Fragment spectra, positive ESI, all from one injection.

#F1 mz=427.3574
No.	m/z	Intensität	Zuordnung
1	57.0704	7	C4H9+
2	69.0703	25	C5H9+
3	81.0701	7	C6H9+
4	83.0858	16	C6H11+
5	90.9768	5
6	95.0856	7	C7H11+
7	97.1012	6	C7H13+
8	109.1014	5	C8H13+
9	165.0913	100	C10H13O2+
10	166.0948	10
11	177.0911	8	C11H13O2+
12	203.1070	8	C13H15O2+
13	205.1228	9	C13H17O2+
14	219.1384	5	C14H19O2+
-> Likely formula C29H46O2 ([M+H]+, ion C29H47O2+). Likely class: Prenol lipids. Observed at 6.9 min.
Ranked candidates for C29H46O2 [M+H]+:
  CC(C)=CCCC(C)=CCCC(C)CCCC1(C)CCc2c(C)c(O)c(C)c(C)c2O1, p=49%
  not listed, p=51%

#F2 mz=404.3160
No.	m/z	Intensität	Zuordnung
1	80.9480	16
2	81.0701	11	C6H9+
3	90.9767	16
4	91.8912	15
5	120.0812	14	C8H10N+
6	132.9876	13
7	136.0762	9	C8H10NO+
8	138.0553	32	C7H8NO2+
9	158.9646	10
10	182.0816	28	C9H12NO3+
11	314.2853	15	C22H36N+ loss of C3H6O3
12	360.2896	18	C23H38NO2+ loss of C2H4O
13	361.2924	11
14	404.3157	100	C25H42NO3+ (precursor)
-> Ion formula C25H42NO3+; adduct and structure open. Observed at 6.9 min.

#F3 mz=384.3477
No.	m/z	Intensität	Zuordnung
1	57.0704	17	C4H9+
2	69.0702	27	C5H9+
3	81.0700	18	C6H9+
4	83.0857	34	C6H11+
5	95.0856	29	C7H11+
6	97.1012	39	C7H13+
7	109.1014	15	C8H13+
8	111.1170	15	C8H15+
9	121.1015	15	C9H13+
10	135.1171	18	C10H15+
11	303.3047	19	C22H39+ loss of CH7NO3
12	321.3154	30	C22H41O+ loss of CH5NO2
13	338.3419	100	C22H44NO+ loss of CH2O2
14	339.3453	29
-> Likely formula C23H45NO3 ([M+H]+, ion C23H46NO3+). Observed at 7.0 min.
Ranked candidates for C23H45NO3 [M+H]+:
  23-amino-23-oxotricosanoic acid, NC(=O)CCCCCCCCCCCCCCCCCCCCCC(=O)O, p=14%
  not listed, p=86%

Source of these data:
Organism: Homo sapiens
MS platform: Q Exactive
Study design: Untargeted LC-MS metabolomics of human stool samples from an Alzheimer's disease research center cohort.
Material: stool
Project: U19 Stanford ADRC Samples
